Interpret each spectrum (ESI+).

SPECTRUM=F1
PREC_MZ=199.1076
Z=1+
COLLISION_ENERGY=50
109.076[100] [C6H9N2+]
199.108[29] [precursor]
98.060[17] [C5H8NO+]
125.071[12] [C6H9N2O+]
71.049[11] [C4H7O+]
70.065[11] [C4H8N+]
72.081[11] [C4H10N+]
155.082[11] [C7H11N2O2+]
86.096[8] [C5H12N+]
181.097[8] [C9H13N2O2+]
94.052[7]
ID: Ion formula C9H15N2O3+; adduct and structure open. Estimated probability 0.99. RT = 7.8 min

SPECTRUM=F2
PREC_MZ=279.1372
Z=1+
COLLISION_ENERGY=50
70.065[100] [C4H8N+]
86.096[21] [C5H12N+]
166.053[14] [C5H12NO3S+]
74.024[9] [C2H4NO2+]
130.050[6] [C5H8NO3+]
120.081[5] [C8H10N+]
56.049[5] [C3H6N+]
75.026[4]
ID: C11H23N2O4S+; most likely C11H22N2O4S as [M+H]+. No structure assigned. Likely class: Carboxylic acids and derivatives. Estimated probability 0.97. RT = 7.8 min.
Ranked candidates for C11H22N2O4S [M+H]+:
- 0.32 Ile-Met(O), CCC(C)C(N)C(=O)NC(CC[S+](C)[O-])C(=O)O
- 0.09 CC(C)CC(N)C(=O)NC(CCS(C)=O)C(=O)O
- 0.59 not listed

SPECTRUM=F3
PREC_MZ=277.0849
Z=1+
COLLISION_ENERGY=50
84.044[100] [C4H6NO+]
213.087[50] [C9H13N2O4+]
231.113[46]
185.107[37]
130.050[34] [C5H8NO3+]
56.049[28] [C3H6N+]
168.080[24]
167.081[19] [C8H11N2O2+]
84.081[16] [C5H10N+]
120.081[15] [C8H10N+]
166.053[12] [C5H12NO3S+]
74.024[10] [C2H4NO2+]
102.055[10] [C4H8NO2+]
118.065[7] [C8H8N+]
ID: Ion formula C10H17N2O5S+; adduct and structure open. Likely class: Carboxylic acids and derivatives. Estimated probability 0.98. RT = 7.8 min.
Ranked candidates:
- 0.15 C[S+]([O-])CCC(NC(=O)C(N)CCC(=O)O)C(=O)O as [M+H-H2O]+
- 0.06 CS(=O)CCC(NC(=O)C1CCC(=O)N1)C(=O)O as [M+H]+ (in silico)
- 0.79 not listed

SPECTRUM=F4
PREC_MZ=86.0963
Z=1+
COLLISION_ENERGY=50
86.096[100] [precursor]
44.049[96] [C2H6N+]
69.070[31] [C5H9+]
41.039[26] [C3H5+]
43.054[24] [C3H7+]
57.057[7]
69.033[4]
ID: Ion formula C5H12N+; adduct and structure open. May be an in-source fragment. Estimated probability 1.00. RT = 7.8 min

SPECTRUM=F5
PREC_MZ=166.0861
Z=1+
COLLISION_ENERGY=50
120.081[100] [C8H10N+]
103.054[17] [C8H7+]
ID: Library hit: Phenylalanine; C9H11NO2; [M+H]+; c1cccc(CC(N)C(=O)O)c1. (Carboxylic acids and derivatives). RT = 7.8 min

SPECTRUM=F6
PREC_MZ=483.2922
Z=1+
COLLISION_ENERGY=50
110.071[100] [C5H8N3+]
86.096[21] [C5H12N+]
269.162[14] [C12H21N4O3+]
223.156[7] [C11H19N4O+]
83.060[6] [C4H7N2+]
167.093[6] [C7H11N4O+]
195.089[6]
156.077[6] [C6H10N3O2+]
95.060[5] [C5H7N2+]
70.065[5] [C4H8N+]
ID: C22H39N6O6+; most likely C22H38N6O6 as [M+H]+. No structure assigned. Likely class: Polypeptides. Estimated probability 1.00. RT = 7.8 min

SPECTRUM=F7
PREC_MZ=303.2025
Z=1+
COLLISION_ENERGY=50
84.081[100] [C5H10N+]
86.096[47] [C5H12N+]
70.065[39] [C4H8N+]
129.103[29] [C6H13N2O+]
130.086[20] [C6H12NO2+]
147.113[17] [C6H15N2O2+]
175.119[14] [C6H15N4O2+]
260.197[11] [C12H26N3O3+]
96.072[11]
97.079[10]
ID: C13H27N4O4+; most likely C13H26N4O4 as [M+H]+. No structure assigned. Estimated probability 0.99. RT = 7.8 min.
Ranked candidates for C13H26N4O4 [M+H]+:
- 0.17 CCC(C)C(NC(N)=O)C(=O)NC(CCCCN)C(=O)O (in silico)
- 0.83 not listed

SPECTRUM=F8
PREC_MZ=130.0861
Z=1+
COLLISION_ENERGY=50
84.081[100] [C5H10N+]
84.044[58] [C4H6NO+]
130.087[23] [precursor]
56.049[8] [C3H6N+]
ID: Ion formula C6H12NO2+; adduct and structure open. Likely class: Carboxylic acids and derivatives. May be an in-source fragment. Estimated probability 1.00. RT = 7.8 min

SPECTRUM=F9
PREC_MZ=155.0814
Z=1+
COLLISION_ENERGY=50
155.081[100] [precursor]
127.087[99] [C6H11N2O+]
98.060[98] [C5H8NO+]
85.039[83] [C3H5N2O+]
70.065[19] [C4H8N+]
71.049[17] [C4H7O+]
84.080[17] [C5H10N+]
55.054[16] [C4H7+]
86.097[15]
56.049[10] [C3H6N+]
113.034[10] [C4H5N2O2+]
ID: Ion formula C7H11N2O2+; adduct and structure open. May be an in-source fragment. Estimated probability 1.00. RT = 7.8 min

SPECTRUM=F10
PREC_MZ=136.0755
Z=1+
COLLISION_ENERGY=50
91.054[100] [C7H7+]
119.049[31] [C8H7O+]
136.075[28] [precursor]
107.049[6] [C7H7O+]
ID: Ion formula C8H10NO+; adduct and structure open. May be an in-source fragment. Estimated probability 1.00. RT = 7.8 min

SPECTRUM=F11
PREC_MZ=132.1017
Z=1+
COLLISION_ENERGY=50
86.096[100] [C5H12N+]
44.049[13] [C2H6N+]
57.034[7]
69.070[7] [C5H9+]
ID: Level 3: C6H13NO2 | [M+H]+ | Leucine or isomer | CC(C)CC(N)C(=O)O The spectrum does not separate it from Norleucine (CCCCC(N)C(=O)O). (Organic acids and derivatives > Carboxylic acids and derivatives). RT = 7.8 min

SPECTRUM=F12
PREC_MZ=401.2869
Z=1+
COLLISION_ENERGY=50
86.096[100] [C5H12N+]
175.119[40] [C6H15N4O2+]
70.065[39] [C4H8N+]
401.287[27] [precursor]
199.180[15] [C11H23N2O+]
60.056[14]
116.071[13] [C5H10NO2+]
158.093[11] [C6H12N3O2+]
271.177[10] [C12H23N4O3+]
156.113[7] [C7H14N3O+]
288.203[6] [C12H26N5O3+]
112.087[5] [C5H10N3+]
130.097[4] [C5H12N3O+]
115.087[4] [C5H11N2O+]
ID: [M+H]+ of C18H36N6O4: isoleucylleucylarginine, CCC(C)C(N)C(=O)NC(CC(C)C)C(=O)NC(CCCN=C(N)N)C(=O)O, or an isomer much like it. Likely class: Polypeptides. Estimated probability 0.98. RT = 7.8 min.
Ranked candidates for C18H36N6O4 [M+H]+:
- 0.30 leucylleucylarginine, CC(C)CC(N)C(=O)NC(CC(C)C)C(=O)NC(CCCN=C(N)N)C(=O)O
- 0.04 isoleucylleucylarginine, CCC(C)C(N)C(=O)NC(CC(C)C)C(=O)NC(CCCN=C(N)N)C(=O)O
- 0.03 leucylisoleucylarginine, CCC(C)C(NC(=O)C(N)CC(C)C)C(=O)NC(CCCN=C(N)N)C(=O)O
- 0.63 not listed

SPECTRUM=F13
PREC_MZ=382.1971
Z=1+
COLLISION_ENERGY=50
173.128[100] [C8H17N2O2+]
72.081[69] [C4H10N+]
74.060[39] [C3H8NO+]
101.071[27] [C4H9N2O+]
128.107[27] [C7H14NO+]
110.072[22] [C5H8N3+]
86.096[21] [C5H12N+]
136.076[14] [C8H10NO+]
56.050[13] [C3H6N+]
165.054[11] [C9H9O3+]
129.102[11] [C6H13N2O+]
84.045[10] [C4H6NO+]
55.054[10] [C4H7+]
84.081[8] [C5H10N+]
ID: C18H28N3O6+; most likely C18H27N3O6 as [M+H]+. No structure assigned. Likely class: Polypeptides. Estimated probability 0.99. RT = 7.8 min.
Ranked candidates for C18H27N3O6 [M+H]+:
- 0.50 Thr-Val-Tyr, CC(C)C(NC(=O)C(N)C(C)O)C(=O)NC(Cc1ccc(O)cc1)C(=O)O
- 0.04 Val-Thr-Tyr, CC(C)C(N)C(=O)NC(C(=O)NC(Cc1ccc(O)cc1)C(=O)O)C(C)O
- 0.46 not listed

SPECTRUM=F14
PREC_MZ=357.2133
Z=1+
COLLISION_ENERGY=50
84.081[100] [C5H10N+]
72.081[32] [C4H10N+]
129.102[27] [C6H13N2O+]
130.086[25] [C6H12NO2+]
70.065[25] [C4H8N+]
141.102[20] [C7H13N2O+]
183.114[20] [C9H15N2O2+]
147.113[19] [C6H15N2O2+]
84.044[13] [C4H6NO+]
86.097[11] [C5H12N+]
85.040[11] [C3H5N2O+]
113.107[10] [C6H13N2+]
357.213[10] [precursor]
211.110[7]
ID: C16H29N4O5+; most likely C16H28N4O5 as [M+H]+. No structure assigned. Estimated probability 0.73. RT = 7.8 min.
Ranked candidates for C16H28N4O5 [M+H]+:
- 0.26 PyroGlu-Val-Lys, CC(C)C(NC(=O)C1CCC(=O)N1)C(=O)NC(CCCCN)C(=O)O
- 0.74 not listed

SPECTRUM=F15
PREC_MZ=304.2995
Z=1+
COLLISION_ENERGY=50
91.054[100] [C7H7+]
58.065[39] [C3H8N+]
304.300[31] [precursor]
212.236[19] [C14H30N+]
72.081[19] [C4H10N+]
86.097[6] [C5H12N+]
ID: Ion formula C21H38N+; adduct and structure open. Likely class: Benzene and substituted derivatives. Estimated probability 1.00. RT = 7.8 min

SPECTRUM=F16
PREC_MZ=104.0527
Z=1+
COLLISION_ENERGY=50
61.011[100] [C2H5S+]
56.049[90] [C3H6N+]
58.065[19] [C3H8N+]
87.044[11]
ID: Ion formula C4H10NS+; adduct and structure open. May be an in-source fragment. Estimated probability 1.00. RT = 7.8 min

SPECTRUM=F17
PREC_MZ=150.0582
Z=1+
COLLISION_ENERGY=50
56.049[100] [C3H6N+]
61.011[78] [C2H5S+]
104.053[48] [C4H10NS+]
133.032[27] [C5H9O2S+]
102.055[14] [C4H8NO2+]
87.026[12] [C4H7S+]
74.024[7] [C2H4NO2+]
74.060[7] [C3H8NO+]
150.059[5] [precursor]
ID: Methionine, C5H11NO2S, [M+H]+, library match (level 2). SMILES CSCCC(N)C(=O)O. Belongs to Carboxylic acids and derivatives. RT = 7.8 min

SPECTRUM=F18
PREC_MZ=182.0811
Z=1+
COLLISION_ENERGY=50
136.076[100] [C8H10NO+]
123.044[58] [C7H7O2+]
91.054[52] [C7H7+]
119.049[48] [C8H7O+]
95.049[24] [C6H7O+]
165.055[18] [C9H9O3+]
147.044[13] [C9H7O2+]
ID: C9H11NO3, seen as [M+H]+. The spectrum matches Tyrosine, NC(Cc1ccc(O)cc1)C(=O)O (MSI level 2). Compound class: Organic acids and derivatives / Carboxylic acids and derivatives. RT = 7.8 min

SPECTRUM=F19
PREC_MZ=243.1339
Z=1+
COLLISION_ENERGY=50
197.128[100] [C10H17N2O2+]
151.123[54] [C9H15N2+]
243.134[47] [precursor]
83.060[36] [C4H7N2+]
95.060[26] [C5H7N2+]
141.066[17] [C6H9N2O2+]
69.070[13] [C5H9+]
109.076[13] [C6H9N2+]
98.096[11] [C6H12N+]
86.096[11] [C5H12N+]
84.081[8] [C5H10N+]
129.066[7] [C5H9N2O2+]
155.082[7] [C7H11N2O2+]
84.044[6] [C4H6NO+]
ID: C11H19N2O4+; most likely C11H18N2O4 as [M+H]+. No structure assigned. Likely class: Carboxylic acids and derivatives. Estimated probability 0.98. RT = 7.8 min

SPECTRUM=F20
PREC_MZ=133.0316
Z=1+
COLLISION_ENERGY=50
87.026[100] [C4H7S+]
61.011[93] [C2H5S+]
44.979[35] [CHS+]
133.032[34] [precursor]
87.100[24]
58.995[12] [C2H3S+]
85.028[12] [C4H5O2+]
57.034[11] [C3H5O+]
53.038[8] [C4H5+]
85.011[8] [C4H5S+]
105.037[7] [C4H9OS+]
77.006[6] [C2H5OS+]
74.990[5] [C2H3OS+]
91.022[5] [C3H7OS+]
ID: Ion formula C5H9O2S+; adduct and structure open. May be an in-source fragment. Estimated probability 1.00. RT = 7.8 min

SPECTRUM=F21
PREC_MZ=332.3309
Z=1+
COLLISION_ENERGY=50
91.054[100] [C7H7+]
58.065[37] [C3H8N+]
332.331[35] [precursor]
240.268[23] [C16H34N+]
ID: Ion formula C23H42N+; adduct and structure open. Likely class: Benzene and substituted derivatives. Estimated probability 1.00. RT = 7.8 min

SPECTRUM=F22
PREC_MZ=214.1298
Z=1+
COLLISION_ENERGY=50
155.082[100] [C7H11N2O2+]
70.065[52] [C4H8N+]
127.087[41] [C6H11N2O+]
98.060[35] [C5H8NO+]
214.130[30] [precursor]
85.040[28] [C3H5N2O+]
71.068[27]
60.056[8]
113.034[7] [C4H5N2O2+]
197.103[6] [C8H13N4O2+]
71.049[6] [C4H7O+]
116.071[4] [C5H10NO2+]
ID: Ion formula C8H16N5O2+; adduct and structure open. Likely class: Carboxylic acids and derivatives. Estimated probability 1.00. RT = 7.8 min

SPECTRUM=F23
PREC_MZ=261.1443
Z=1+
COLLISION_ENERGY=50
86.096[100] [C5H12N+]
84.045[11] [C4H6NO+]
148.060[10] [C5H10NO4+]
130.050[5] [C5H8NO3+]
70.065[4] [C4H8N+]
ID: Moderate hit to Leu-Glu, CC(C)CC(N)C(=O)NC(CCC(=O)O)C(=O)O; C11H20N2O5 as [M+H]+. The formula is firmer than the structure. The spectrum does not separate it from Isoleucylglutamate (CCC(C)C(N)C(=O)NC(CCC(=O)O)C(=O)O). Compound class: Carboxylic acids and derivatives. RT = 7.8 min

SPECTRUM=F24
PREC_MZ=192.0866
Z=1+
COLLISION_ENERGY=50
146.081[100] [C6H12NO3+]
88.039[64] [C3H6NO2+]
56.049[61] [C3H6N+]
57.033[56] [C3H5O+]
104.071[27] [C4H10NO2+]
146.095[18]
88.045[12]
74.888[12]
65.026[11] [C4H3N+•]
ID: C7H14NO5+; most likely C7H13NO5 as [M+H]+. No structure assigned. Likely class: Carboxylic acids and derivatives. Estimated probability 0.96. RT = 7.8 min.
Ranked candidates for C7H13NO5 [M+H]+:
- 0.34 CC1(C(=O)O)NC(CO)(CO)CO1
- 0.66 not listed

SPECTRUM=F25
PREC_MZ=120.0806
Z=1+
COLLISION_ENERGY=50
120.081[100] [precursor]
103.054[49] [C8H7+]
93.070[8] [C7H9+]
91.054[5] [C7H7+]
74.060[5]
56.050[5] [C3H6N+]
77.038[4] [C6H5+]
42.034[2] [C2H4N+]
ID: Ion formula C8H10N+; adduct and structure open. May be an in-source fragment. Estimated probability 1.00. RT = 7.9 min

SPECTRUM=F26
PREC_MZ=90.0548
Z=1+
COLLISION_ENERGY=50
44.049[100] [C2H6N+]
90.055[5] [precursor]
72.081[5]
ID: Ion formula C3H8NO2+; adduct and structure open. Estimated probability 1.00. RT = 7.9 min.
Ranked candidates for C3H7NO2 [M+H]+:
- 0.05 Alanine, CC(N)C(=O)O
- 0.04 beta-Alanine, NCCC(=O)O
- 0.04 Sarcosine, CNCC(=O)O
- 0.87 not listed

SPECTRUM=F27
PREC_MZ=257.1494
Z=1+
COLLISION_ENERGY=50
98.096[100] [C6H12N+]
84.081[26] [C5H10N+]
98.060[26] [C5H8NO+]
70.065[23] [C4H8N+]
126.055[10] [C6H8NO2+]
199.107[5]
ID: C12H21N2O4+; most likely C12H20N2O4 as [M+H]+. No structure assigned. Likely class: Carboxylic acids and derivatives. Estimated probability 0.76. RT = 7.9 min.
Ranked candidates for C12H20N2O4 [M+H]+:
- 0.10 CCC(C)C(NC(=O)CN1CCCC1=O)C(=O)O
- 0.06 CC(C)CC(NC(=O)C1CCCN1C=O)C(=O)O (in silico)
- 0.05 CCC(C)C(NC(=O)C1CCCN1C=O)C(=O)O (in silico)
- 0.03 CC(C)CC(NC(=O)CN1CCCC1=O)C(=O)O
- 0.76 not listed

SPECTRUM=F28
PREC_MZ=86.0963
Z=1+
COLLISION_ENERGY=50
86.096[100] [precursor]
44.049[90] [C2H6N+]
69.070[35] [C5H9+]
41.039[26] [C3H5+]
43.054[24] [C3H7+]
57.057[7]
42.034[4] [C2H4N+]
69.033[4]
ID: Ion formula C5H12N+; adduct and structure open. May be an in-source fragment. Estimated probability 1.00. RT = 7.9 min

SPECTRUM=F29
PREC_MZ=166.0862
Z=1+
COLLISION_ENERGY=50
120.081[100] [C8H10N+]
103.054[16] [C8H7+]
ID: [M+H]+ of Phenylalanine (C9H11NO2); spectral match. NC(Cc1ccccc1)C(=O)O. Belongs to Organic acids and derivatives > Carboxylic acids and derivatives. RT = 7.9 min

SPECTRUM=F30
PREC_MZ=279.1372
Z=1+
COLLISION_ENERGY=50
70.065[100] [C4H8N+]
86.096[57] [C5H12N+]
74.024[30] [C2H4NO2+]
166.053[29] [C5H12NO3S+]
120.081[13] [C8H10N+]
130.049[12] [C5H8NO3+]
56.049[11] [C3H6N+]
84.044[10] [C4H6NO+]
75.026[7]
69.070[6] [C5H9+]
149.027[6] [C5H9O3S+]
102.055[6] [C4H8NO2+]
ID: C11H23N2O4S+; most likely C11H22N2O4S as [M+H]+. No structure assigned. Likely class: Carboxylic acids and derivatives. Estimated probability 0.99. RT = 7.9 min.
Ranked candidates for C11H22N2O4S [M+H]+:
- 0.32 Ile-Met(O), CCC(C)C(N)C(=O)NC(CC[S+](C)[O-])C(=O)O
- 0.09 CC(C)CC(N)C(=O)NC(CCS(C)=O)C(=O)O
- 0.59 not listed

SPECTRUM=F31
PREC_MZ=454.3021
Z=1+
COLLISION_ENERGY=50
70.065[100] [C4H8N+]
244.165[24] [C11H22N3O3+]
84.081[16] [C5H10N+]
147.113[9] [C6H15N2O2+]
183.149[9] [C10H19N2O+]
129.102[8] [C6H13N2O+]
130.086[6] [C6H12NO2+]
86.096[6] [C5H12N+]
ID: Ion formula C22H40N5O5+; adduct and structure open. Likely class: Polypeptides. Estimated probability 1.00. RT = 7.9 min

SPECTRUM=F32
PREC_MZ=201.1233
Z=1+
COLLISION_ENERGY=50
86.096[100] [C5H12N+]
72.081[76] [C4H10N+]
56.050[65] [C3H6N+]
60.044[45] [C2H6NO+]
84.045[27] [C4H6NO+]
49.994[21]
ID: Ion formula C9H17N2O3+; adduct and structure open. Estimated probability 1.00. RT = 7.9 min

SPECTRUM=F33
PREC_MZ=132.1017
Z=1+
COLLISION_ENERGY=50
86.096[100] [C5H12N+]
44.049[15] [C2H6N+]
57.034[6]
69.070[6] [C5H9+]
56.050[4]
ID: Level 3: C6H13NO2 | [M+H]+ | Leucine or isomer | CC(C)CC(N)C(=O)O Ambiguous: Norleucine (CCCCC(N)C(=O)O) fits too. Class: Organic acids and derivatives > Carboxylic acids and derivatives. RT = 7.9 min

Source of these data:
Organism: Escherichia coli
Instrument: Thermo Orbitrap Exploris 240
Dose: 4x MIC
Time: 4 h
Strain: clinical isolate
Material: culture supernatant
Project: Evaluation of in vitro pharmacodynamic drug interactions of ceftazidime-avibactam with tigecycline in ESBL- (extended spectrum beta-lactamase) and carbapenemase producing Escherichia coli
